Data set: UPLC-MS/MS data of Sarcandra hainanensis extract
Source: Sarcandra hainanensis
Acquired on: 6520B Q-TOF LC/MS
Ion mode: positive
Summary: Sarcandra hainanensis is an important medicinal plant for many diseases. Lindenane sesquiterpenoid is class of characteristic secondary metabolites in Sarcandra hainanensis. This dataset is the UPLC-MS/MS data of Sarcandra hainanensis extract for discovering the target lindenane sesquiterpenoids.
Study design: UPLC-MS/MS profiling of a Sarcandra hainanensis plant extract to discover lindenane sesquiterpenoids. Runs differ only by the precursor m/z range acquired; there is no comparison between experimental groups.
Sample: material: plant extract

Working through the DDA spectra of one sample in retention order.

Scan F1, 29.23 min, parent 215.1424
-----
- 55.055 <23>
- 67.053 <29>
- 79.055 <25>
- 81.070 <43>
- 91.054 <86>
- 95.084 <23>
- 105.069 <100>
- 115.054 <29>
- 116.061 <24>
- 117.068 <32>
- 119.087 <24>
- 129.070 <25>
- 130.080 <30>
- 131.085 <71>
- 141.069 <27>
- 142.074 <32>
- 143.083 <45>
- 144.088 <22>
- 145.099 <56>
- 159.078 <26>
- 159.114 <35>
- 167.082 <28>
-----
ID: The ion is C15H19O+. (p = 1.00).
Peak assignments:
55.055 C4H7+
67.053 C5H7+
79.055 C6H7+
81.070 C6H9+
91.054 C7H7+
95.084 C7H11+
105.069 C8H9+
115.054 C9H7+
117.068 C9H9+ loss of C6H10O
141.069 C11H9+ loss of C4H10O
143.083 C11H11+ loss of C4H8O
159.078 C11H11O+ loss of C4H8

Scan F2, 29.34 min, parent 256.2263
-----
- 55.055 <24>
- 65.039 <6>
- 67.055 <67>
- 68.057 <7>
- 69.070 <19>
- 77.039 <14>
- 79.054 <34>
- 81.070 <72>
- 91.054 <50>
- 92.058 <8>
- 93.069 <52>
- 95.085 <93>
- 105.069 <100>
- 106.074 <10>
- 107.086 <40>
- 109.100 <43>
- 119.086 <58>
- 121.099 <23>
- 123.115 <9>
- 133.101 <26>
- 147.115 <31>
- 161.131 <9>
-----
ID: The ion is C15H30NO2+. (p = 1.00).
Peak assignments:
55.055 C4H7+
65.039 C5H5+
67.055 C5H7+
69.070 C5H9+
77.039 C6H5+
79.054 C6H7+
81.070 C6H9+
91.054 C7H7+
93.069 C7H9+
95.085 C7H11+
105.069 C8H9+
107.086 C8H11+
109.100 C8H13+
119.086 C9H11+
123.115 C9H15+
161.131 C12H17+ loss of C3H13NO2

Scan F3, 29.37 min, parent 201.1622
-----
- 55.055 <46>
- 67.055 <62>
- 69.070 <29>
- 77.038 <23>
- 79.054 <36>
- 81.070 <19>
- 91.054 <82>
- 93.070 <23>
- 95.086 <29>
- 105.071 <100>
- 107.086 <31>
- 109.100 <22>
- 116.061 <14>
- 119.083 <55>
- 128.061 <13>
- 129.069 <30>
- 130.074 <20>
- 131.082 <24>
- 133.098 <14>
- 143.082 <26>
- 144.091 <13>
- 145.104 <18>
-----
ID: The ion is C15H21+. (p = 0.96).
Peak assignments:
55.055 C4H7+
67.055 C5H7+
69.070 C5H9+
77.038 C6H5+
79.054 C6H7+
81.070 C6H9+
91.054 C7H7+
93.070 C7H9+
95.086 C7H11+
105.071 C8H9+ loss of C7H12
107.086 C8H11+ loss of C7H10
109.100 C8H13+ loss of C7H8

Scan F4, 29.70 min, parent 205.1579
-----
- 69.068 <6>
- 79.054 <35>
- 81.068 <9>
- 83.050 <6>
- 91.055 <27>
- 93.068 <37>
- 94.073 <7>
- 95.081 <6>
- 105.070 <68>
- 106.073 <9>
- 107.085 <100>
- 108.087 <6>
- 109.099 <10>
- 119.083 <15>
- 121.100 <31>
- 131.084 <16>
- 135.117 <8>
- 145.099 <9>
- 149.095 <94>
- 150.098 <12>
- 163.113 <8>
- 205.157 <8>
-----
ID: The ion is C14H21O+. (p = 1.00).
Peak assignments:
79.054 C6H7+
81.068 C6H9+
83.050 C5H7O+
91.055 C7H7+
93.068 C7H9+
105.070 C8H9+
107.085 C8H11+ loss of C6H10O
109.099 C8H13+ loss of C6H8O
135.117 C10H15+ loss of C4H6O
149.095 C10H13O+ loss of C4H8
205.157 C14H21O+ (precursor)

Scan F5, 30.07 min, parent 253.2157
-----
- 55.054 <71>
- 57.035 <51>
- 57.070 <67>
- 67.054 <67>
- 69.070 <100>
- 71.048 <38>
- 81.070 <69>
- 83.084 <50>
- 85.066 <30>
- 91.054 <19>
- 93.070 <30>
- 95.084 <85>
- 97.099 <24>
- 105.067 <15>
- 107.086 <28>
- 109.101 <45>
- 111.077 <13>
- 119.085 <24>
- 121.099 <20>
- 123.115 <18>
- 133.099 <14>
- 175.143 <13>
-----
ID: The ion is C16H29O2+. Likely class: Fatty Acyls. (p = 1.00).
Peak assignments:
55.054 C4H7+
57.035 C3H5O+
57.070 C4H9+
67.054 C5H7+
69.070 C5H9+
71.048 C4H7O+
81.070 C6H9+
83.084 C6H11+
85.066 C5H9O+
91.054 C7H7+
93.070 C7H9+
95.084 C7H11+
97.099 C7H13+
107.086 C8H11+
109.101 C8H13+
119.085 C9H11+
123.115 C9H15+

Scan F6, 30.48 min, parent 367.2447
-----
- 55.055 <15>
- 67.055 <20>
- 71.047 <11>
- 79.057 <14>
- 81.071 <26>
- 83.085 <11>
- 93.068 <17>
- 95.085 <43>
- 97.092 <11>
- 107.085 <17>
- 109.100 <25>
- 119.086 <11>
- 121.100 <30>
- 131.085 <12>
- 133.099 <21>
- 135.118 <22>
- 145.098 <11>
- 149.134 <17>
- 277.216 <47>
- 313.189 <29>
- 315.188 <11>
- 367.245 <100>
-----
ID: Ion formula probably C21H35O5+. (p = 0.86).
Peak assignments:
55.055 C4H7+
67.055 C5H7+
81.071 C6H9+
83.085 C6H11+
93.068 C7H9+
95.085 C7H11+
107.085 C8H11+
109.100 C8H13+
119.086 C9H11+
135.118 C10H15+
277.216 C18H29O2+ loss of C3H6O3
367.245 C21H35O5+ (precursor)

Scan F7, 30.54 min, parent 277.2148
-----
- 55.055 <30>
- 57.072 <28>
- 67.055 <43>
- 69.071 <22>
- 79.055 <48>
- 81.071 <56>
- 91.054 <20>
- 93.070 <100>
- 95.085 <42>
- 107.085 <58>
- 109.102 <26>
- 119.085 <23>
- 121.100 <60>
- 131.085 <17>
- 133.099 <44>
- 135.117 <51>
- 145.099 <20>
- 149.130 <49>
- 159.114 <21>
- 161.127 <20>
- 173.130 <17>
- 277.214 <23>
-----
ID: The ion is C18H29O2+. (p = 1.00) Co-elutes with F6, which gives this ion as a fragment: possibly formed in the source.
Peak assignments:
55.055 C4H7+
67.055 C5H7+
69.071 C5H9+
79.055 C6H7+
81.071 C6H9+
91.054 C7H7+
93.070 C7H9+
95.085 C7H11+
107.085 C8H11+
109.102 C8H13+
119.085 C9H11+
135.117 C10H15+
149.130 C11H17+
173.130 C13H17+
277.214 C18H29O2+ (precursor)

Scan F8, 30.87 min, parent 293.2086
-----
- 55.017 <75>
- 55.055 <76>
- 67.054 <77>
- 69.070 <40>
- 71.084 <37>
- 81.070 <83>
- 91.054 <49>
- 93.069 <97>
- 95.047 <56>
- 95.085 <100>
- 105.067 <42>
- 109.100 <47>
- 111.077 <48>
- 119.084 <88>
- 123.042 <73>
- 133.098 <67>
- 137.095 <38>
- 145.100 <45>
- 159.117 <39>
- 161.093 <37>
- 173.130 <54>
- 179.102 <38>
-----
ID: The ion is C18H29O3+. (p = 0.96).
Peak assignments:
55.017 C3H3O+
55.055 C4H7+
67.054 C5H7+
69.070 C5H9+
71.084 C5H11+
81.070 C6H9+
91.054 C7H7+
93.069 C7H9+
95.047 C6H7O+
95.085 C7H11+
109.100 C8H13+
119.084 C9H11+
123.042 C7H7O2+
137.095 C9H13O+
159.117 C12H15+

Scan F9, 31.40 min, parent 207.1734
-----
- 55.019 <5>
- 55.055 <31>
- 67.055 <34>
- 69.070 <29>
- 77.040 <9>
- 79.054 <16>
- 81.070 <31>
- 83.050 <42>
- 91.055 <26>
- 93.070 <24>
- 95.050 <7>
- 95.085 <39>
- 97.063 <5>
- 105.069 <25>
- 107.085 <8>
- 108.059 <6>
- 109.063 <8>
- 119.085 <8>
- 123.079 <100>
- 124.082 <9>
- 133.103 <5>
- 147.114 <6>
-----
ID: The ion is C14H23O+. (p = 1.00).
Peak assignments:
55.019 C3H3O+
55.055 C4H7+
67.055 C5H7+
69.070 C5H9+
79.054 C6H7+
81.070 C6H9+
83.050 C5H7O+
91.055 C7H7+
93.070 C7H9+
95.085 C7H11+
97.063 C6H9O+
105.069 C8H9+
107.085 C8H11+
109.063 C7H9O+ loss of C7H14
119.085 C9H11+ loss of C5H12O
123.079 C8H11O+ loss of C6H12

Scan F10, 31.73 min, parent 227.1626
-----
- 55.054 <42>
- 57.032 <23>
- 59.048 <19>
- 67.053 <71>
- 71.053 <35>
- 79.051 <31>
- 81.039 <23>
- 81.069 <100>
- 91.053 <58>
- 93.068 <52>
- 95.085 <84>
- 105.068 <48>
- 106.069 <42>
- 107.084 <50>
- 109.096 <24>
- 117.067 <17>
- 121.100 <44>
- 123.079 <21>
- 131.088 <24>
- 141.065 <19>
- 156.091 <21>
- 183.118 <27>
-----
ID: The ion is C13H23O3+. (p = 0.98).
Peak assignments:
55.054 C4H7+
57.032 C3H5O+
59.048 C3H7O+
67.053 C5H7+
81.069 C6H9+
91.053 C7H7+
93.068 C7H9+
95.085 C7H11+
105.068 C8H9+
107.084 C8H11+
123.079 C8H11O+

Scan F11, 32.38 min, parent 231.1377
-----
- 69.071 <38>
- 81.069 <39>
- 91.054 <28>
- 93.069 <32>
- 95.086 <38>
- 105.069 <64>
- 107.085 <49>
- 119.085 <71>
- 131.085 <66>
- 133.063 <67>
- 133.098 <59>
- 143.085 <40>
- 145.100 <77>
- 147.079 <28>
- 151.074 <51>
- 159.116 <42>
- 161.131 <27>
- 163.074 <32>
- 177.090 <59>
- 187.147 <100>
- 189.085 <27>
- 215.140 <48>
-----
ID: The ion is C15H19O2+. (p = 0.99).
Peak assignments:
69.071 C5H9+
81.069 C6H9+
91.054 C7H7+
93.069 C7H9+
95.086 C7H11+
105.069 C8H9+
107.085 C8H11+
119.085 C9H11+
133.063 C9H9O+ loss of C6H10O
143.085 C11H11+ loss of C4H8O2
147.079 C10H11O+ loss of C5H8O
151.074 C9H11O2+ loss of C6H8
159.116 C12H15+ loss of C3H4O2
161.131 C12H17+ loss of C3H2O2
163.074 C10H11O2+ loss of C5H8
177.090 C11H13O2+ loss of C4H6
187.147 C14H19+ loss of CO2

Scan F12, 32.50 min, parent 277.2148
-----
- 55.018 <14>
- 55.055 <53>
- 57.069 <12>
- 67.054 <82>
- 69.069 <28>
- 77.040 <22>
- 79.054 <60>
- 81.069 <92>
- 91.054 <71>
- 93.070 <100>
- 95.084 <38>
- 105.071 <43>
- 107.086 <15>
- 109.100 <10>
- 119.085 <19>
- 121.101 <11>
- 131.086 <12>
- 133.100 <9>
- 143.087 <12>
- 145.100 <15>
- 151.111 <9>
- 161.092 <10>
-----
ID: The ion is C18H29O2+. (p = 1.00).
Peak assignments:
55.018 C3H3O+
55.055 C4H7+
57.069 C4H9+
67.054 C5H7+
69.069 C5H9+
77.040 C6H5+
79.054 C6H7+
81.069 C6H9+
91.054 C7H7+
93.070 C7H9+
95.084 C7H11+
105.071 C8H9+
107.086 C8H11+
109.100 C8H13+
119.085 C9H11+
151.111 C10H15O+
